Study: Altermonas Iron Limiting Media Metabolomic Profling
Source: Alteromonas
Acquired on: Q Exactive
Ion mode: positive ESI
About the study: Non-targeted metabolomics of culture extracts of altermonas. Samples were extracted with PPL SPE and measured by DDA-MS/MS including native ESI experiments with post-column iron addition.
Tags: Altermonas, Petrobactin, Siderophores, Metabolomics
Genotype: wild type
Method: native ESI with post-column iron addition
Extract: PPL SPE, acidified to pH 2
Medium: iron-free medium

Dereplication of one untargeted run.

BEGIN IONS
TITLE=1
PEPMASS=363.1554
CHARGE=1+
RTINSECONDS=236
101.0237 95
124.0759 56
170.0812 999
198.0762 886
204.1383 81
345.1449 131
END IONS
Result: Likely formula C18H22N2O6 ([M+H]+, ion C18H23N2O6+). Likely class: Carboxylic acids and derivatives. Estimated probability 1.00.
Ranked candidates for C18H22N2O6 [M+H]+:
O=C(O)CCC(=O)N1CCCC1C(=O)NC(Cc1ccccc1)C(=O)O (in silico) (0.19)
something else (0.81)
Peaks:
m/z 101.0237 C4H5O3+
m/z 124.0759 C7H10NO+
m/z 170.0812 C8H12NO3+
m/z 198.0762 C9H12NO4+
m/z 204.1383 C13H18NO+
m/z 345.1449 C18H21N2O5+ loss of H2O

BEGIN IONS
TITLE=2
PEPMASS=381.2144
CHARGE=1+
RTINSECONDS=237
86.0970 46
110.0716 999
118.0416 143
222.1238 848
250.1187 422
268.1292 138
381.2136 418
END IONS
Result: Likely formula C18H28N4O5 ([M+H]+, ion C18H29N4O5+). Likely class: Carboxylic acids and derivatives. Estimated probability 0.98.
Peaks:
m/z 86.0970 C5H12N+
m/z 110.0716 C5H8N3+
m/z 118.0416 C8H6O+•
m/z 222.1238 C11H16N3O2+
m/z 250.1187 C12H16N3O3+
m/z 268.1292 C12H18N3O4+
m/z 381.2136 C18H29N4O5+ (precursor)

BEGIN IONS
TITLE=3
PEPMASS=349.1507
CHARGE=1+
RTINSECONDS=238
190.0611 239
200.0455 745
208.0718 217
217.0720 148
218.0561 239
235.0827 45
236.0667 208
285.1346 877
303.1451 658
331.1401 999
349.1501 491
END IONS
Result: Tentative composition C16H21N4O5+. Estimated probability 0.51.
Peaks:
m/z 190.0611 C9H8N3O2+
m/z 200.0455 C10H6N3O2+
m/z 208.0718 C9H10N3O3+
m/z 217.0720 C10H9N4O2+
m/z 218.0561 C10H8N3O3+
m/z 235.0827 C10H11N4O3+
m/z 236.0667 C10H10N3O4+
m/z 285.1346 C15H17N4O2+ loss of CH2O2 + H2O
m/z 303.1451 C15H19N4O3+ loss of CH2O2
m/z 331.1401 C16H19N4O4+ loss of H2O
m/z 349.1501 C16H21N4O5+ (precursor)

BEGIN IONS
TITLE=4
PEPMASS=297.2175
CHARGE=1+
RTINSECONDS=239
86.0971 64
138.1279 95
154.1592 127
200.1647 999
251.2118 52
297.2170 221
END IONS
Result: Likely formula C16H28N2O3 ([M+H]+, ion C16H29N2O3+). Likely class: Carboxylic acids and derivatives. Estimated probability 0.90.
Peaks:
m/z 86.0971 C5H12N+
m/z 138.1279 C9H16N+
m/z 154.1592 C10H20N+
m/z 200.1647 C11H22NO2+ loss of C5H7NO
m/z 251.2118 C15H27N2O+ loss of CH2O2
m/z 297.2170 C16H29N2O3+ (precursor)

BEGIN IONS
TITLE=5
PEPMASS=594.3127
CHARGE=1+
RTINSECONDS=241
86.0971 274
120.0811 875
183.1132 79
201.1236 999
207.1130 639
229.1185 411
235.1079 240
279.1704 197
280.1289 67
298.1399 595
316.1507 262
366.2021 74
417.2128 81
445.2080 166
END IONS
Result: Likely formula C28H43N5O9 ([M+H]+, ion C28H44N5O9+). Likely class: Polypeptides. Estimated probability 0.96.
Peaks:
m/z 86.0971 C5H12N+
m/z 120.0811 C8H10N+
m/z 183.1132 C9H15N2O2+
m/z 201.1236 C9H17N2O3+
m/z 207.1130 C11H15N2O2+
m/z 229.1185 C10H17N2O4+
m/z 235.1079 C12H15N2O3+
m/z 279.1704 C15H23N2O3+
m/z 280.1289 C13H18N3O4+
m/z 298.1399 C13H20N3O5+
m/z 316.1507 C13H22N3O6+
m/z 366.2021 C18H28N3O5+
m/z 445.2080 C22H29N4O6+

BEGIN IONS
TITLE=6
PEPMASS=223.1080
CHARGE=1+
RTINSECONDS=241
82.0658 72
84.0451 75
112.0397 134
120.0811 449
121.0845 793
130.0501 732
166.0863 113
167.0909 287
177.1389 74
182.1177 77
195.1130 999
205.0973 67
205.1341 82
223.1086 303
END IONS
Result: Composition C11H15N2O3+; not identified further. Estimated probability 0.97.
Peaks:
m/z 82.0658 C5H8N+
m/z 84.0451 C4H6NO+
m/z 112.0397 C5H6NO2+
m/z 120.0811 C8H10N+
m/z 130.0501 C5H8NO3+ loss of C6H7N
m/z 166.0863 C9H12NO2+ loss of C2H3NO
m/z 195.1130 C10H15N2O2+ loss of CO
m/z 205.0973 C11H13N2O2+ loss of H2O
m/z 223.1086 C11H15N2O3+ (precursor)

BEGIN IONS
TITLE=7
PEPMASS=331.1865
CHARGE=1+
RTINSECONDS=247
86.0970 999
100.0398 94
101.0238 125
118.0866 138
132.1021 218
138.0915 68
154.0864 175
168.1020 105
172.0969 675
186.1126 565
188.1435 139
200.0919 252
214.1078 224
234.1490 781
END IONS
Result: Likely formula C15H26N2O6 ([M+H]+, ion C15H27N2O6+). Likely class: Carboxylic acids and derivatives. Estimated probability 0.99.
Ranked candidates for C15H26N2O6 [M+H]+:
CCC(C)C(NC(=O)C(NC(=O)CCC(=O)O)C(C)C)C(=O)O (in silico) (0.06)
CC(C)CC(NC(=O)C(NC(=O)CCC(=O)O)C(C)C)C(=O)O (in silico) (0.04)
something else (0.90)
Peaks:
m/z 86.0970 C5H12N+
m/z 100.0398 C4H6NO2+
m/z 101.0238 C4H5O3+
m/z 118.0866 C5H12NO2+
m/z 132.1021 C6H14NO2+
m/z 138.0915 C8H12NO+
m/z 154.0864 C8H12NO2+
m/z 168.1020 C9H14NO2+
m/z 172.0969 C8H14NO3+
m/z 186.1126 C9H16NO3+
m/z 188.1435 C13H18N+
m/z 200.0919 C9H14NO4+
m/z 214.1078 C10H16NO4+
m/z 234.1490 C14H20NO2+ loss of CH7NO4

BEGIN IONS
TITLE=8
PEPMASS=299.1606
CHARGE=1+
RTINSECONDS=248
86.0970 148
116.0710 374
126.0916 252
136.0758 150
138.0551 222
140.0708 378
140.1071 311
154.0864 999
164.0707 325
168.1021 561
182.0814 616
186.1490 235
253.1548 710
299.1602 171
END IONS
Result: Likely formula C14H22N2O5 ([M+H]+, ion C14H23N2O5+). Estimated probability 0.93.
Peaks:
m/z 86.0970 C5H12N+
m/z 116.0710 C5H10NO2+
m/z 126.0916 C7H12NO+
m/z 136.0758 C8H10NO+
m/z 138.0551 C7H8NO2+
m/z 140.0708 C7H10NO2+
m/z 140.1071 C8H14NO+
m/z 154.0864 C8H12NO2+
m/z 164.0707 C9H10NO2+
m/z 168.1021 C9H14NO2+
m/z 182.0814 C9H12NO3+
m/z 186.1490 C10H20NO2+
m/z 253.1548 C13H21N2O3+ loss of CH2O2
m/z 299.1602 C14H23N2O5+ (precursor)

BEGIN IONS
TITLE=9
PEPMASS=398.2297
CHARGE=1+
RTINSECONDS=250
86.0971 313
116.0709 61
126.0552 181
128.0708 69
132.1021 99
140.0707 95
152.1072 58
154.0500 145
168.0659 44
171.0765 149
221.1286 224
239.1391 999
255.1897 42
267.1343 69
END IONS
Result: Likely formula C19H31N3O6 ([M+H]+, ion C19H32N3O6+). Likely class: Carboxylic acids and derivatives. Estimated probability 0.93.
Peaks:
m/z 86.0971 C5H12N+
m/z 116.0709 C5H10NO2+
m/z 126.0552 C6H8NO2+
m/z 128.0708 C6H10NO2+
m/z 132.1021 C6H14NO2+
m/z 140.0707 C7H10NO2+
m/z 152.1072 C9H14NO+
m/z 154.0500 C7H8NO3+
m/z 168.0659 C8H10NO3+
m/z 171.0765 C7H11N2O3+
m/z 221.1286 C12H17N2O2+
m/z 239.1391 C12H19N2O3+
m/z 267.1343 C13H19N2O4+

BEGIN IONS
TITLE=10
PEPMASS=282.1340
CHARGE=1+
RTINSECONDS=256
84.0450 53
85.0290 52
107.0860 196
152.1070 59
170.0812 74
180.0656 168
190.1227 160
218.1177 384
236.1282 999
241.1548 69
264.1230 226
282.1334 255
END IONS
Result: Likely formula C14H19NO5 ([M+H]+, ion C14H20NO5+). Likely class: Carboxylic acids and derivatives. Estimated probability 0.76.
Peaks:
m/z 84.0450 C4H6NO+
m/z 85.0290 C4H5O2+
m/z 107.0860 C8H11+
m/z 152.1070 C9H14NO+
m/z 170.0812 C8H12NO3+
m/z 180.0656 C9H10NO3+
m/z 190.1227 C12H16NO+ loss of C2H4O4
m/z 218.1177 C13H16NO2+ loss of CH2O2 + H2O
m/z 236.1282 C13H18NO3+ loss of CH2O2
m/z 264.1230 C14H18NO4+ loss of H2O
m/z 282.1334 C14H20NO5+ (precursor)

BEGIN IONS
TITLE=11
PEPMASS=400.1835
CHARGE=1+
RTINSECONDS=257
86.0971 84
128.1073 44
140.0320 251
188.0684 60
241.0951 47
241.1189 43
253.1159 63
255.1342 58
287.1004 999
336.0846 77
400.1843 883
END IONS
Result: Likely formula C19H27N3O5 ([M+Na]+, ion C19H27N3NaO5+). Estimated probability 0.98.
Peaks:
m/z 86.0971 C5H12N+
m/z 128.1073 C7H14NO+
m/z 140.0320 C4H7NNaO3+
m/z 188.0684 C9H11NNaO2+
m/z 241.0951 C12H14N2NaO2+
m/z 241.1189 C11H17N2O4+
m/z 253.1159 C10H18N2NaO4+
m/z 255.1342 C12H19N2O4+
m/z 287.1004 C13H16N2NaO4+
m/z 400.1843 C19H27N3NaO5+ (precursor)

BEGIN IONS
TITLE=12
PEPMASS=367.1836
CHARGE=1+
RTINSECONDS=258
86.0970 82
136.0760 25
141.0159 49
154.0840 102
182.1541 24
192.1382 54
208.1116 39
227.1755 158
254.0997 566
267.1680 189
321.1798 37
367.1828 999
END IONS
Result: Likely formula C16H28N2O6 ([M+Na]+, ion C16H28N2NaO6+). Likely class: Carboxylic acids and derivatives. Estimated probability 0.97.
Peaks:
m/z 86.0970 C5H12N+
m/z 136.0760 C8H10NO+
m/z 141.0159 C4H6NaO4+
m/z 154.0840 C6H13NNaO2+
m/z 182.1541 C11H20NO+
m/z 192.1382 C12H18NO+
m/z 208.1116 C15H14N+
m/z 227.1755 C12H23N2O2+
m/z 254.0997 C10H17NNaO5+
m/z 267.1680 C12H24N2NaO3+
m/z 321.1798 C15H26N2NaO4+ loss of CH2O2
m/z 367.1828 C16H28N2NaO6+ (precursor)

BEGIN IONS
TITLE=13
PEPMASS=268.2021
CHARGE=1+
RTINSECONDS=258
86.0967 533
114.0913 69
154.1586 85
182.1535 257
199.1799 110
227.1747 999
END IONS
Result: Composition C14H26N3O2+; not identified further. This ion alone may not settle the call. Estimated probability 0.94.
Peaks:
m/z 86.0967 C5H12N+
m/z 114.0913 C6H12NO+
m/z 154.1586 C10H20N+
m/z 182.1535 C11H20NO+ loss of C3H6N2O
m/z 199.1799 C11H23N2O+ loss of C3H3NO
m/z 227.1747 C12H23N2O2+ loss of C2H3N

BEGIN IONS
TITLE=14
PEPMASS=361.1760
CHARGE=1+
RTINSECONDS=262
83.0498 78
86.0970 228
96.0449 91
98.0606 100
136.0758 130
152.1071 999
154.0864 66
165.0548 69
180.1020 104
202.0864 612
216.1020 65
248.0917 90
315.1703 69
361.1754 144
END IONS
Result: Composition C19H25N2O5+; not identified further. Estimated probability 0.96.
Peaks:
m/z 83.0498 C5H7O+
m/z 86.0970 C5H12N+
m/z 96.0449 C5H6NO+
m/z 98.0606 C5H8NO+
m/z 136.0758 C8H10NO+
m/z 152.1071 C9H14NO+
m/z 154.0864 C8H12NO2+
m/z 165.0548 C9H9O3+
m/z 180.1020 C10H14NO2+
m/z 202.0864 C12H12NO2+
m/z 216.1020 C13H14NO2+
m/z 248.0917 C13H14NO4+
m/z 315.1703 C18H23N2O3+ loss of CH2O2
m/z 361.1754 C19H25N2O5+ (precursor)

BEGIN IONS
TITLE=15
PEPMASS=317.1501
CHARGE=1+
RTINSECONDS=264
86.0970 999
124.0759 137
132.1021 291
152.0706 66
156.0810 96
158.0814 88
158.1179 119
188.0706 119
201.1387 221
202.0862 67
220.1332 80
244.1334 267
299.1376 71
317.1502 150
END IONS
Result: Likely formula C17H20N2O4 ([M+H]+, ion C17H21N2O4+). Estimated probability 0.93.
Peaks:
m/z 86.0970 C5H12N+
m/z 124.0759 C7H10NO+
m/z 132.1021 C6H14NO2+
m/z 152.0706 C8H10NO2+
m/z 156.0810 C11H10N+
m/z 158.0814 C7H12NO3+
m/z 158.1179 C8H16NO2+
m/z 188.0706 C11H10NO2+
m/z 201.1387 C13H17N2+
m/z 202.0862 C12H12NO2+
m/z 220.1332 C13H18NO2+ loss of C4H3NO2
m/z 244.1334 C15H18NO2+ loss of C2H3NO2
m/z 317.1502 C17H21N2O4+ (precursor)

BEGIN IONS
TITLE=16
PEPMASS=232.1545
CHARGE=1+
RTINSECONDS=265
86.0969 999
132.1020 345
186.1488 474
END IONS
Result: Composition C11H22NO4+; not identified further. Likely class: Carboxylic acids and derivatives. Estimated probability 1.00.
Peaks:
m/z 86.0969 C5H12N+
m/z 132.1020 C6H14NO2+
m/z 186.1488 C10H20NO2+ loss of CH2O2

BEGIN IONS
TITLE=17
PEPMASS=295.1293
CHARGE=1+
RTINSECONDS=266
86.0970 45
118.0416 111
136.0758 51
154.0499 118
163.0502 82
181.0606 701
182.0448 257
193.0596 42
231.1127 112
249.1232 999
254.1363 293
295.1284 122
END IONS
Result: Likely formula C14H18N2O5 ([M+H]+, ion C14H19N2O5+). Likely class: Carboxylic acids and derivatives. Estimated probability 1.00.
Peaks:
m/z 86.0970 C5H12N+
m/z 118.0416 C8H6O+•
m/z 136.0758 C8H10NO+
m/z 154.0499 C7H8NO3+
m/z 163.0502 C8H7N2O2+
m/z 181.0606 C8H9N2O3+
m/z 182.0448 C8H8NO4+
m/z 231.1127 C13H15N2O2+ loss of CH2O2 + H2O
m/z 249.1232 C13H17N2O3+ loss of CH2O2
m/z 295.1284 C14H19N2O5+ (precursor)

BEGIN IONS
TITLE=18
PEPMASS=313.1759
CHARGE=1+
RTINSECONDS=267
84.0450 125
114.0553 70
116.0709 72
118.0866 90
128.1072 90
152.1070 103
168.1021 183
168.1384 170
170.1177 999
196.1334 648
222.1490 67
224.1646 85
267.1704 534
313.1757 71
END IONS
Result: Likely formula C15H24N2O5 ([M+H]+, ion C15H25N2O5+). Likely class: Carboxylic acids and derivatives. Estimated probability 0.97.
Peaks:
m/z 84.0450 C4H6NO+
m/z 114.0553 C5H8NO2+
m/z 116.0709 C5H10NO2+
m/z 118.0866 C5H12NO2+
m/z 128.1072 C7H14NO+
m/z 152.1070 C9H14NO+
m/z 168.1021 C9H14NO2+
m/z 168.1384 C10H18NO+
m/z 170.1177 C9H16NO2+
m/z 196.1334 C11H18NO2+
m/z 222.1490 C13H20NO2+ loss of C2H5NO3
m/z 224.1646 C13H22NO2+ loss of C2H3NO3
m/z 267.1704 C14H23N2O3+ loss of CH2O2
m/z 313.1757 C15H25N2O5+ (precursor)

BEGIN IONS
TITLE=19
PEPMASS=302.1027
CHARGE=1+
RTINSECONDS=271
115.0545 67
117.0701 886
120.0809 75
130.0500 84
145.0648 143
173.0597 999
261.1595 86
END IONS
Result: Composition C16H16NO5+; not identified further. Estimated probability 0.94.
Peaks:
m/z 115.0545 C9H7+
m/z 117.0701 C9H9+
m/z 120.0809 C8H10N+
m/z 130.0500 C5H8NO3+
m/z 145.0648 C10H9O+
m/z 173.0597 C11H9O2+

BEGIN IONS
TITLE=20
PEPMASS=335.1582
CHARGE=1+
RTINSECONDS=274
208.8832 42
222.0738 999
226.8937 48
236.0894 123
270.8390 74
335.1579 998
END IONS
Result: Likely formula C15H24N2O5 ([M+Na]+, ion C15H24N2NaO5+). Likely class: Carboxylic acids and derivatives. Estimated probability 0.98.
Peaks:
m/z 222.0738 C9H13NNaO4+
m/z 236.0894 C10H15NNaO4+ loss of C5H9NO
m/z 335.1579 C15H24N2NaO5+ (precursor)

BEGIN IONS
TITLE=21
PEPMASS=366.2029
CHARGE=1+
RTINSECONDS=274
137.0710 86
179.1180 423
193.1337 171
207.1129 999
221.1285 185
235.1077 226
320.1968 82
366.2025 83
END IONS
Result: Tentative composition C18H28N3O5+. Estimated probability 0.51.
Peaks:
m/z 137.0710 C7H9N2O+
m/z 179.1180 C10H15N2O+
m/z 193.1337 C11H17N2O+
m/z 207.1129 C11H15N2O2+
m/z 221.1285 C12H17N2O2+
m/z 235.1077 C12H15N2O3+
m/z 320.1968 C17H26N3O3+ loss of CH2O2
m/z 366.2025 C18H28N3O5+ (precursor)

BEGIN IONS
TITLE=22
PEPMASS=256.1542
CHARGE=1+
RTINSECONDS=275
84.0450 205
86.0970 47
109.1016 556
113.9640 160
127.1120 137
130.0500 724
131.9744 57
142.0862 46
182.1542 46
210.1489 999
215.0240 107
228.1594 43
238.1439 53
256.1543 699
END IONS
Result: Likely formula C13H21NO4 ([M+H]+, ion C13H22NO4+). Likely class: Carboxylic acids and derivatives. Estimated probability 0.75.
Peaks:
m/z 84.0450 C4H6NO+
m/z 86.0970 C5H12N+
m/z 109.1016 C8H13+
m/z 127.1120 C8H15O+
m/z 130.0500 C5H8NO3+
m/z 142.0862 C7H12NO2+
m/z 182.1542 C11H20NO+ loss of C2H2O3
m/z 210.1489 C12H20NO2+ loss of CH2O2
m/z 228.1594 C12H22NO3+ loss of CO
m/z 238.1439 C13H20NO3+ loss of H2O
m/z 256.1543 C13H22NO4+ (precursor)

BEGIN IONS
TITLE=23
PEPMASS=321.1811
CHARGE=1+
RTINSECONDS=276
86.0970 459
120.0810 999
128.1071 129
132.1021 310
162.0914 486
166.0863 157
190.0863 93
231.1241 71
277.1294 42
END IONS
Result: Likely formula C17H24N2O4 ([M+H]+, ion C17H25N2O4+). Likely class: Carboxylic acids and derivatives. Estimated probability 0.99.
Ranked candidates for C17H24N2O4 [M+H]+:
CC(=O)NC(Cc1ccccc1)C(=O)NC(CC(C)C)C(=O)O (0.45)
CC(=O)NC(CC(C)C)C(=O)NC(Cc1ccccc1)C(=O)O (0.09)
something else (0.46)
Peaks:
m/z 86.0970 C5H12N+
m/z 120.0810 C8H10N+
m/z 128.1071 C7H14NO+
m/z 132.1021 C6H14NO2+
m/z 162.0914 C10H12NO+
m/z 166.0863 C9H12NO2+
m/z 190.0863 C11H12NO2+

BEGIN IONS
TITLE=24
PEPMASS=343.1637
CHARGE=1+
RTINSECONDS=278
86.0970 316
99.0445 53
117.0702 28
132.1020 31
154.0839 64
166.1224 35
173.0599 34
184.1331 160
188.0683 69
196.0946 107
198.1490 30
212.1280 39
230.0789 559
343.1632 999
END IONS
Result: Likely formula C17H24N2O4 ([M+Na]+, ion C17H24N2NaO4+). Likely class: Carboxylic acids and derivatives. Estimated probability 0.95.
Peaks:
m/z 86.0970 C5H12N+
m/z 99.0445 C5H7O2+
m/z 117.0702 C9H9+
m/z 132.1020 C6H14NO2+
m/z 154.0839 C6H13NNaO2+
m/z 166.1224 C10H16NO+
m/z 173.0599 C11H9O2+
m/z 184.1331 C10H18NO2+
m/z 188.0683 C9H11NNaO2+
m/z 196.0946 C8H15NNaO3+
m/z 198.1490 C11H20NO2+
m/z 212.1280 C11H18NO3+
m/z 230.0789 C11H13NNaO3+
m/z 343.1632 C17H24N2NaO4+ (precursor)

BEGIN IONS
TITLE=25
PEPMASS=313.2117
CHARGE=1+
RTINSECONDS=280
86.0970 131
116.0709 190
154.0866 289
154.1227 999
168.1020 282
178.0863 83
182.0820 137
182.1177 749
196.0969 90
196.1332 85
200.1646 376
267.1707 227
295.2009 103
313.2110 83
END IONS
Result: Likely formula C16H28N2O4 ([M+H]+, ion C16H29N2O4+). Estimated probability 0.99.
Peaks:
m/z 86.0970 C5H12N+
m/z 116.0709 C5H10NO2+
m/z 154.0866 C8H12NO2+
m/z 154.1227 C9H16NO+
m/z 168.1020 C9H14NO2+
m/z 182.0820 C9H12NO3+
m/z 182.1177 C10H16NO2+
m/z 196.0969 C10H14NO3+
m/z 196.1332 C11H18NO2+
m/z 200.1646 C11H22NO2+
m/z 267.1707 C14H23N2O3+ loss of C2H6O
m/z 295.2009 C16H27N2O3+ loss of H2O
m/z 313.2110 C16H29N2O4+ (precursor)

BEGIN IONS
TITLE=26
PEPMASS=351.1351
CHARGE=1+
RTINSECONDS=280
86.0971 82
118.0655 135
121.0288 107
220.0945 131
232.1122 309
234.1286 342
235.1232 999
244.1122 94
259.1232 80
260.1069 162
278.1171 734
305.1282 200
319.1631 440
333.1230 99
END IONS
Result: Likely formula C20H18N2O4 ([M+H]+, ion C20H19N2O4+). Estimated probability 0.99.
Peaks:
m/z 118.0655 C8H8N+
m/z 121.0288 C7H5O2+
m/z 232.1122 C17H14N+
m/z 234.1286 C17H16N+
m/z 235.1232 C16H15N2+
m/z 244.1122 C18H14N+
m/z 259.1232 C18H15N2+ loss of C2H4O4
m/z 260.1069 C18H14NO+ loss of C2H5NO3
m/z 278.1171 C18H16NO2+ loss of C2H3NO2
m/z 305.1282 C19H17N2O2+ loss of CH2O2
m/z 333.1230 C20H17N2O3+ loss of H2O

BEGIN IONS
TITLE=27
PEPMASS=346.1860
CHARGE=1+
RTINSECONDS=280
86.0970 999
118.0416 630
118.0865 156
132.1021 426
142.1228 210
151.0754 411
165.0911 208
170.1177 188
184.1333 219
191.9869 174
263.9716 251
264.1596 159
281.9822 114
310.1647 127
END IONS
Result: Likely formula C16H27NO7 ([M+H]+, ion C16H28NO7+). Likely class: Carboxylic acids and derivatives. Estimated probability 0.84.
Peaks:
m/z 86.0970 C5H12N+
m/z 118.0416 C8H6O+•
m/z 118.0865 C5H12NO2+
m/z 132.1021 C6H14NO2+
m/z 142.1228 C8H16NO+
m/z 151.0754 C9H11O2+
m/z 165.0911 C10H13O2+
m/z 170.1177 C9H16NO2+
m/z 184.1333 C10H18NO2+
m/z 264.1596 C15H22NO3+ loss of CH6O4
m/z 310.1647 C16H24NO5+ loss of 2 H2O

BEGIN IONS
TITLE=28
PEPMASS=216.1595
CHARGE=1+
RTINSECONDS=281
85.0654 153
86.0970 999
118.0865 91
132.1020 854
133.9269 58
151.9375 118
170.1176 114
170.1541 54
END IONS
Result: Likely formula C11H21NO3 ([M+H]+, ion C11H22NO3+). Likely class: Carboxylic acids and derivatives. Estimated probability 0.98.
Ranked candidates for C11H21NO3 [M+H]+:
4-methyl-2-(3-methylbutanoylamino)pentanoic acid, CC(C)CC(=O)NC(CC(C)C)C(=O)O (in silico) (0.05)
4-methyl-2-(2-methylbutanoylamino)pentanoic acid, CCC(C)C(=O)NC(CC(C)C)C(=O)O (0.05)
something else (0.90)
Peaks:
m/z 85.0654 C5H9O+
m/z 86.0970 C5H12N+
m/z 118.0865 C5H12NO2+ loss of C6H10O
m/z 132.1020 C6H14NO2+ loss of C5H8O
m/z 170.1176 C9H16NO2+ loss of C2H6O
m/z 170.1541 C10H20NO+ loss of CH2O2

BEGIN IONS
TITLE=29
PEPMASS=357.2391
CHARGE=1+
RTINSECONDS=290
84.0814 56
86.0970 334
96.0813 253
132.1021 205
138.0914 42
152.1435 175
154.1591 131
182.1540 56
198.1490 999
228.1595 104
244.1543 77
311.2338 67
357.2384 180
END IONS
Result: Likely formula C18H32N2O5 ([M+H]+, ion C18H33N2O5+). Likely class: Carboxylic acids and derivatives. Estimated probability 0.98.
Peaks:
m/z 84.0814 C5H10N+
m/z 86.0970 C5H12N+
m/z 96.0813 C6H10N+
m/z 132.1021 C6H14NO2+
m/z 138.0914 C8H12NO+
m/z 152.1435 C10H18N+
m/z 154.1591 C10H20N+
m/z 182.1540 C11H20NO+
m/z 198.1490 C11H20NO2+
m/z 228.1595 C12H22NO3+
m/z 244.1543 C12H22NO4+
m/z 311.2338 C17H31N2O3+ loss of CH2O2
m/z 357.2384 C18H33N2O5+ (precursor)

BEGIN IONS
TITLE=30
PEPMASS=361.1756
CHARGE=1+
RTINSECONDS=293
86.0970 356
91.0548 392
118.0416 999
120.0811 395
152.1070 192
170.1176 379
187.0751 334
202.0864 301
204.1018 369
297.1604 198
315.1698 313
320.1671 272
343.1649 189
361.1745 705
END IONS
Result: Likely formula C19H24N2O5 ([M+H]+, ion C19H25N2O5+). Estimated probability 0.81.
Peaks:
m/z 86.0970 C5H12N+
m/z 91.0548 C7H7+
m/z 118.0416 C8H6O+•
m/z 120.0811 C8H10N+
m/z 152.1070 C9H14NO+
m/z 170.1176 C9H16NO2+
m/z 187.0751 C12H11O2+
m/z 202.0864 C12H12NO2+
m/z 204.1018 C12H14NO2+
m/z 297.1604 C18H21N2O2+ loss of CH2O2 + H2O
m/z 315.1698 C18H23N2O3+ loss of CH2O2
m/z 343.1649 C19H23N2O4+ loss of H2O
m/z 361.1745 C19H25N2O5+ (precursor)

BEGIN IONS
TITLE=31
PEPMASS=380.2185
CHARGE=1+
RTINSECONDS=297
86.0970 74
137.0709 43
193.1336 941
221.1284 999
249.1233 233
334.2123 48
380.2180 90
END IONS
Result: Composition C19H30N3O5+; not identified further. Likely class: Carboxylic acids and derivatives. Estimated probability 0.94.
Peaks:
m/z 86.0970 C5H12N+
m/z 137.0709 C7H9N2O+
m/z 193.1336 C11H17N2O+
m/z 221.1284 C12H17N2O2+
m/z 249.1233 C13H17N2O3+
m/z 334.2123 C18H28N3O3+ loss of CH2O2
m/z 380.2180 C19H30N3O5+ (precursor)

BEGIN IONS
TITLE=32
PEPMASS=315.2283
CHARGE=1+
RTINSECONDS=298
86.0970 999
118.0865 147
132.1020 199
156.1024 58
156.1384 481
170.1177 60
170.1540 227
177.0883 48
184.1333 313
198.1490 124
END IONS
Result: Likely formula C16H30N2O4 ([M+H]+, ion C16H31N2O4+). Likely class: Carboxylic acids and derivatives. Estimated probability 0.99.
Peaks:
m/z 86.0970 C5H12N+
m/z 118.0865 C5H12NO2+
m/z 132.1020 C6H14NO2+
m/z 156.1024 C8H14NO2+
m/z 156.1384 C9H18NO+
m/z 170.1177 C9H16NO2+
m/z 170.1540 C10H20NO+
m/z 184.1333 C10H18NO2+
m/z 198.1490 C11H20NO2+

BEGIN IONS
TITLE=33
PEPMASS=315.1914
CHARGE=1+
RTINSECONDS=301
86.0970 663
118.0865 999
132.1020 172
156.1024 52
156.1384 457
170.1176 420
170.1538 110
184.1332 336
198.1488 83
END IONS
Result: Likely formula C15H26N2O5 ([M+H]+, ion C15H27N2O5+). Likely class: Carboxylic acids and derivatives. Estimated probability 0.98.
Peaks:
m/z 86.0970 C5H12N+
m/z 118.0865 C5H12NO2+
m/z 132.1020 C6H14NO2+
m/z 156.1024 C8H14NO2+
m/z 156.1384 C9H18NO+
m/z 170.1176 C9H16NO2+
m/z 170.1538 C10H20NO+
m/z 184.1332 C10H18NO2+
m/z 198.1488 C11H20NO2+
